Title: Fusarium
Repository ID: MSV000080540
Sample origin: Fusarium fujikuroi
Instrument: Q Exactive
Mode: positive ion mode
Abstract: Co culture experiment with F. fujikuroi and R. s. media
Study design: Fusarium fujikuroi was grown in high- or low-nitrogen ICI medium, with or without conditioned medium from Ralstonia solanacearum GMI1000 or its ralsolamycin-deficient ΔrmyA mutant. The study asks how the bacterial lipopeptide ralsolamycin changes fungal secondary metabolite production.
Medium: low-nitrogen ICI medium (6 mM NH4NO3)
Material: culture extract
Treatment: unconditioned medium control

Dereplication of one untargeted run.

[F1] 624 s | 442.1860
55.0190 = 37.8 C3H3O+ | 81.0709 = 47.5 C6H9+ | 95.0861 = 47.4 C7H11+ | 100.1129 = 55.3 C6H14N+ | 105.0707 = 65.0 C8H9+ | 161.1075 = 59.8 | 162.1111 = 36.0 | 185.0968 = 37.1 C13H13O+ | 209.1336 = 34.6 C16H17+ | 211.1137 = 31.3 C15H15O+ | 213.1280 = 35.0 C15H17O+ | 227.0843 = 40.0 | 237.1278 = 61.7 C17H17O+ | 239.1067 = 37.8 C16H15O2+ | 253.1224 = 34.4 C17H17O2+ | 265.1225 = 100.0 C18H17O2+ | 293.1182 = 41.2 C19H17O3+ | 299.1635 = 31.2 C19H23O3+ | 318.1493 = 46.4 C21H20NO2+ | 320.1594 = 33.8 | 346.1432 = 34.9 C22H20NO3+ (loss of C2H8O4) | 355.2627 = 33.2
Result: The ion is C24H28NO7+.

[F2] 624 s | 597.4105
76.0403 = 7.0 C2H6NO2+ | 115.0758 = 19.8 C6H11O2+ | 130.0867 = 18.9 C6H12NO2+ | 227.1433 = 6.7 C16H19O+ | 267.1354 = 8.7 C13H19N2O4+ | 319.2423 = 18.1 C24H31+ | 337.2527 = 48.1 | 338.2559 = 14.5 | 394.2738 = 9.7 | 412.2848 = 15.6 C23H40O6+• | 436.1724 = 9.9 | 466.3317 = 100.0 C30H44NO3+ | 467.3350 = 35.5 | 484.3420 = 53.3 C30H46NO4+ | 485.3456 = 18.3 | 502.3540 = 9.6 C30H48NO5+ (loss of C2H9NO3) | 526.3524 = 33.0 C32H48NO5+ (loss of H9NO3) | 527.3561 = 12.6 | 544.3632 = 25.0 C32H50NO6+ (loss of 2 H2O + NH3) | 545.3676 = 8.7 | 562.3734 = 35.4 C32H52NO7+ (loss of H2O + NH3) | 563.3777 = 13.7
Result: Likely formula C32H53NO8 ([M+NH4]+, ion C32H57N2O8+).

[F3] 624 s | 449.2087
73.0659 = 9.1 C4H9O+ | 89.0606 = 7.8 | 100.1129 = 7.8 | 101.0604 = 6.8 C5H9O2+ | 105.0705 = 23.2 C8H9+ | 107.0499 = 6.7 C7H7O+ | 121.0655 = 8.3 C8H9O+ | 129.0553 = 7.0 C6H9O3+ | 135.0810 = 93.7 C9H11O+ | 161.0963 = 16.1 C11H13O+ | 173.0968 = 7.7 C12H13O+ | 189.1276 = 9.3 C13H17O+ | 191.1070 = 6.8 C12H15O2+ | 209.1171 = 27.2 C12H17O3+ | 227.0834 = 100.0 C12H16ClO2+ | 228.0866 = 14.6 | 229.0806 = 20.7 | 321.2584 = 13.6 | 339.2685 = 20.5 | 405.0977 = 11.8 | 406.0668 = 11.7 | 414.3003 = 22.6
Result: Likely formula C25H33ClO5 ([M+H]+, ion C25H34ClO5+).

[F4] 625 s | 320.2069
60.0454 = 3.8 | 69.0709 = 3.6 | 71.0866 = 32.3 C5H11+ | 73.0658 = 15.3 C4H9O+ | 87.0448 = 8.7 C4H7O2+ | 93.0111 = 4.8 | 101.0604 = 100.0 C5H9O2+ | 102.0638 = 5.2 | 105.0377 = 5.8 | 105.0705 = 19.8 C8H9+ | 115.0394 = 56.3 C5H7O3+ | 115.0756 = 4.7 C6H11O2+ | 135.0809 = 21.0 C9H11O+ | 143.0342 = 24.9 C6H7O4+ | 155.0703 = 23.4 C8H11O3+ | 169.0860 = 3.8 | 185.1176 = 6.4 C10H17O3+ | 197.0812 = 38.1 | 198.0846 = 4.3 | 215.0917 = 5.5 | 285.1698 = 70.3 C15H25O5+ (loss of H2O + NH3) | 286.1732 = 12.1
Result: Likely formula C15H26O6 ([M+NH4]+, ion C15H30NO6+).

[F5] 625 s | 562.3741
76.0403 = 18.8 C2H6NO2+ | 89.0606 = 22.3 | 90.0923 = 100.0 C4H12NO+ | 114.0552 = 21.7 C5H8NO2+ | 115.0758 = 95.1 C6H11O2+ | 130.0867 = 56.1 C6H12NO2+ | 209.1338 = 18.2 C16H17+ | 213.1276 = 36.7 C15H17O+ | 227.1435 = 25.1 C16H19O+ | 319.2423 = 51.5 | 335.2359 = 18.5 | 337.2528 = 96.3 C24H33O+ | 338.2562 = 27.1 | 394.2731 = 27.1 C23H38O5+• | 412.2847 = 48.1 C26H38NO3+ | 466.3307 = 76.2 | 467.3361 = 29.7 | 484.3423 = 29.7 C30H46NO4+ (loss of C2H6O3) | 526.3530 = 18.4 C32H48NO5+ (loss of 2 H2O) | 544.3630 = 52.7 C32H50NO6+ (loss of H2O) | 545.3677 = 23.9 | 562.3749 = 41.9 C32H52NO7+ (precursor)
Result: Best ion formula, uncertain: C32H52NO7+.

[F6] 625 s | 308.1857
73.0658 = 1.4 | 86.0973 = 2.2 | 101.0605 = 1.0 | 105.0705 = 3.7 | 132.1024 = 2.8 | 134.0969 = 90.3 C9H12N+ | 135.1002 = 9.1 | 149.1328 = 1.4 | 180.1019 = 1.3 | 208.1335 = 100.0 C12H18NO2+ | 209.1368 = 15.4 | 234.1484 = 1.6 | 262.1432 = 1.0
Result: Likely formula C17H25NO4 ([M+H]+, ion C17H26NO4+).

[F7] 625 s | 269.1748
57.0346 = 2.1 | 67.0553 = 1.9 | 71.0866 = 3.4 | 93.0707 = 3.8 | 95.0863 = 4.1 C7H11+ | 101.0605 = 3.2 | 105.0705 = 5.6 C8H9+ | 109.0290 = 29.3 C6H5O2+ | 109.1017 = 5.1 C8H13+ | 111.0809 = 4.3 C7H11O+ | 117.0550 = 19.8 C5H9O3+ | 135.0809 = 2.0 | 136.0622 = 3.2 | 137.0965 = 4.3 C9H13O+ | 139.0758 = 100.0 C8H11O2+ | 140.0791 = 9.9 | 155.0705 = 2.9 | 165.0908 = 2.2 | 181.0863 = 26.4 C10H13O3+ (loss of C5H12O) | 182.0899 = 3.1 | 211.1126 = 3.1 | 227.1397 = 2.0
Result: Likely formula C15H24O4 ([M+H]+, ion C15H25O4+).

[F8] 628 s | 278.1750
67.0552 = 2.3 | 71.0866 = 5.0 C5H11+ | 81.0708 = 3.6 | 95.0863 = 2.8 | 105.0706 = 7.0 C8H9+ | 107.0860 = 4.2 C8H11+ | 109.1018 = 2.3 | 120.0813 = 100.0 C8H10N+ | 121.0847 = 8.7 | 133.1011 = 2.0 | 135.0809 = 23.1 C9H11O+ | 149.0237 = 5.4 C8H5O3+ | 162.0915 = 61.1 C10H12NO+ | 163.0754 = 4.1 C10H11O2+ | 163.0949 = 7.2 | 166.0864 = 15.3 C9H12NO2+ | 177.0909 = 2.1 | 190.0865 = 3.0 | 191.0705 = 2.6 | 219.1745 = 7.5 C15H23O+ (loss of CHNO2) | 236.1647 = 7.9 C14H22NO2+ (loss of C2H2O) | 261.1847 = 3.0
Result: Likely formula C16H23NO3 ([M+H]+, ion C16H24NO3+).
